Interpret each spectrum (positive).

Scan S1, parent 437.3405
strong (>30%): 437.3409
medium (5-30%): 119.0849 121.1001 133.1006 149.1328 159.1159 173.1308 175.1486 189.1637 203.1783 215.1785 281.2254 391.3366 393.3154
Assigned ions: 391.3366 C29H43+, 215.1785 C16H23+, 189.1637 C14H21+, 175.1486 C13H19+, 159.1159 C12H15+, 121.1001 C9H13+. The ion is C30H45O2+. Confidence 1.00. tR 7.3 min.

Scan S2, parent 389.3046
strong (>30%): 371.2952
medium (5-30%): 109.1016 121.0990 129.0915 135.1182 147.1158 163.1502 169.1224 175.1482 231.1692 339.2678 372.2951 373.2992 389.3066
Peaks explained: 371.2952 C25H39O2+, 339.2678 C24H35O+. The ion is C25H41O3+. Confidence 1.00. tR 7.4 min.

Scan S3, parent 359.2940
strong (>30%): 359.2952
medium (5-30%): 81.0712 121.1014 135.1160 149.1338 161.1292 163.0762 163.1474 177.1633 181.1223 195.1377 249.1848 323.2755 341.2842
Fragments: 249.1848 C16H25O2+, 195.1377 C12H19O2+, 149.1338 C11H17+. The ion is C24H39O2+. Confidence 1.00. tR 7.6 min.

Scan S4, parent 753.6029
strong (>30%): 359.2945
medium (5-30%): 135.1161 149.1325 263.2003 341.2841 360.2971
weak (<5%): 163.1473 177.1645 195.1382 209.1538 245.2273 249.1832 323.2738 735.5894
Assigned ions: 359.2945 C24H39O2+, 341.2841 C24H37O+, 149.1325 C11H17+, 135.1161 C10H15+. The ion is C48H81O6+. Confidence 1.00. tR 7.8 min.

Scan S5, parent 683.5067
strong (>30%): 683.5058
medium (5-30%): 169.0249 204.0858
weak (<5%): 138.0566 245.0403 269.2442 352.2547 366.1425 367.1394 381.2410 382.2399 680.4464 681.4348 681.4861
No annotation. tR 7.6 min.

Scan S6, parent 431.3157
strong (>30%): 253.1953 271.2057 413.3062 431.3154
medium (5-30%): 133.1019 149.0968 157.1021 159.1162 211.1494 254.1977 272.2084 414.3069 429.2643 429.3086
Fragments: 413.3062 C27H41O3+, 271.2057 C19H27O+, 253.1953 C19H25+, 211.1494 C16H19+, 157.1021 C12H13+, 149.0968 C10H13O+. C27H43O4+; most likely C27H42O4 as [M+H]+. No structure assigned. Confidence 0.93. tR 7.4 min.

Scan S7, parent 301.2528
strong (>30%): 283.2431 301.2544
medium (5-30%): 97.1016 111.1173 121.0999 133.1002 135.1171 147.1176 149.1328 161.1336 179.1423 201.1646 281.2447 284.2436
Fragment formulas: 283.2431 C21H31+, 161.1336 C12H17+, 135.1171 C10H15+. The ion is C21H33O+. Confidence 1.00. tR 7.4 min.

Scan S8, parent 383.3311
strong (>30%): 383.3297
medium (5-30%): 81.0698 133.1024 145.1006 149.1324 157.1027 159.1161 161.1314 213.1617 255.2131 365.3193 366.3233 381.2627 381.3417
Main product ions: 365.3193 C27H41+, 159.1161 C12H15+, 145.1006 C11H13+, 133.1024 C10H13+. The ion is C27H43O+. Confidence 1.00. tR 7.3 min.

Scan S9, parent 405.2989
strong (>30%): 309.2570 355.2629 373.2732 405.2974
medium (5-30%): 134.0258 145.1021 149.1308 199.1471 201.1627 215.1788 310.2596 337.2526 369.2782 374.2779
[M+H]+ of C25H40O4. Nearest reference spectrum methyl (3alpha)-3-hydroxy-12-oxocholan-24-oate, COC(=O)CCC(C)C1CCC2C3CCC4CC(O)CCC4(C)C3CC(=O)C12C; the fit is partial, so an isomer is as likely. tR 7.3 min.

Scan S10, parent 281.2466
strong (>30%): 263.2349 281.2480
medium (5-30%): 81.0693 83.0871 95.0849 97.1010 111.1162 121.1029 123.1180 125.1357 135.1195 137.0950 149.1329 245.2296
Fragment formulas: 263.2349 C18H31O+, 149.1329 C11H17+, 123.1180 C9H15+, 111.1162 C8H15+, 97.1010 C7H13+, 95.0849 C7H11+. The ion is C18H33O2+. Confidence 1.00. tR 7.4 min.

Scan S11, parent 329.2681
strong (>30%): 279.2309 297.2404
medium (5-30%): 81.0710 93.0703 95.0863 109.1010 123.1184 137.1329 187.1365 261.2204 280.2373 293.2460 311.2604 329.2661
Assigned ions: 297.2404 C18H33O3+, 279.2309 C18H31O2+. The ion is C19H37O4+. Confidence 1.00. tR 7.1 min.

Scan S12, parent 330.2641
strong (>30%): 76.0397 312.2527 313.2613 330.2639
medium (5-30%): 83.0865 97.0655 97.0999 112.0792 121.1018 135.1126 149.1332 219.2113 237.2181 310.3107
Losses: H2O (water) to 312.2527. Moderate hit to 3-hydroxyhexadecanoyl glycine, CCCCCCCCCCCCCC(O)CC(=O)NCC(=O)O; C18H35NO4 as [M+H]+. The formula is firmer than the structure. Branching and double-bond position are not determined by this spectrum. tR 7.5 min.

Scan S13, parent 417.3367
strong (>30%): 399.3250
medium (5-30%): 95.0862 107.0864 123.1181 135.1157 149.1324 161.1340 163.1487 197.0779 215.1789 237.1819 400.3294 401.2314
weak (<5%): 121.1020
Fragments: 399.3250 C27H43O2+, 149.1324 C11H17+, 135.1157 C10H15+. The ion is C27H45O3+. Class: Steroids and steroid derivatives. Confidence 1.00. tR 7.8 min.
Ranked candidates: 3beta,7beta-Dihydroxy-5beta-cholestan-26-oic acid, CC(CCCC(C)C1CCC2C3C(O)CC4CC(O)CCC4(C)C3CCC12C)C(=O)O as [M+H-H2O]+ 0.15 | 3beta,12alpha-Dihydroxy-5beta-cholestan-26-oic acid, CC(CCCC(C)C1CCC2C3CCC4CC(O)CCC4(C)C3CC(O)C12C)C(=O)O as [M+H-H2O]+ 0.05 | 3-hydroxy-5-cholestenoic acid, CC(CCCC(C)C1CCC2C3CC=C4CC(O)CCC4(C)C3CCC12C)C(=O)O as [M+H]+ 0.04 | something else 0.76

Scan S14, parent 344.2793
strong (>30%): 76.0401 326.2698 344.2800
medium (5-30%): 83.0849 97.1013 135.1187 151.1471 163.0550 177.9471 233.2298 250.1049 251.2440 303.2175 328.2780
Main product ions: 326.2698 C19H36NO3+, 76.0401 C2H6NO2+. The ion is C19H38NO4+. Confidence 1.00. tR 7.9 min.

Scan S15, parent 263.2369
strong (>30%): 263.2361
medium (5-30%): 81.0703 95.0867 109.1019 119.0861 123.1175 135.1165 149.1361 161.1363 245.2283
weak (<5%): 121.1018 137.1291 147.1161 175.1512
Main product ions: 245.2283 C18H29+, 81.0703 C6H9+. The ion is C18H31O+. Confidence 1.00. tR 7.4 min.

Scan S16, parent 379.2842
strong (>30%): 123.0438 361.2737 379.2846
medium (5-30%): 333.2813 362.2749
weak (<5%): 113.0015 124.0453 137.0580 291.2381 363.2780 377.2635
Fragments: 361.2737 C23H37O3+, 333.2813 C22H37O2+, 123.0438 C7H7O2+. C23H39O4+; most likely C23H38O4 as [M+H]+. No structure assigned. Confidence 0.98. tR 8.1 min.
Ranked candidates for C23H38O4 [M+H]+: 17-(3,5-dihydroxyphenyl)heptadecanoic acid, O=C(O)CCCCCCCCCCCCCCCCc1cc(O)cc(O)c1 (in silico) 0.10 | something else 0.90

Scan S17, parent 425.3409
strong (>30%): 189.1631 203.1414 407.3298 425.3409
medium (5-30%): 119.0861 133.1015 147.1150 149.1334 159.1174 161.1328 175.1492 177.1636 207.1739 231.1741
Main product ions: 407.3298 C29H43O+, 207.1739 C14H23O+, 203.1414 C14H19O+, 189.1631 C14H21+, 149.1334 C11H17+, 119.0861 C9H11+. The ion is C29H45O2+. Confidence 1.00. tR 8.0 min.

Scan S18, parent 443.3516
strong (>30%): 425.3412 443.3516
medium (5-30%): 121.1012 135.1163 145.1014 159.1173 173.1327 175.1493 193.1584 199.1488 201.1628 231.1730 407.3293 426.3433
The ion is C29H47O3+. Confidence 1.00. tR 7.3 min.

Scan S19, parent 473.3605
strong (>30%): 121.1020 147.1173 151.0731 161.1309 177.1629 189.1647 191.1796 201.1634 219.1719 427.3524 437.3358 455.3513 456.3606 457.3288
Peaks explained: 455.3513 C30H47O3+, 191.1796 C14H23+, 177.1629 C13H21+. The ion is C30H49O4+. Confidence 1.00. tR 7.1 min.

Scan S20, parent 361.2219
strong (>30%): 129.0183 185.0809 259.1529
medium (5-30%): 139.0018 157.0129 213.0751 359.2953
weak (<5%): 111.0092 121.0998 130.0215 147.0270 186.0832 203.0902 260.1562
Fragments: 259.1529 C13H23O5+, 185.0809 C9H13O4+, 157.0129 C6H5O5+, 129.0183 C5H5O4+. C18H32O7, seen as [M+H]+. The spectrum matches Tributyl citrate, CCCCOC(=O)CC(O)(CC(=O)OCCCC)C(=O)OCCCC (MSI level 2). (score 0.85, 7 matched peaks). tR 7.9 min.

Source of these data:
Species: Mus musculus
MS platform: maXis
Material: cecum
Treatment: control with PIC
Title: CalTech murine model autism study
MassIVE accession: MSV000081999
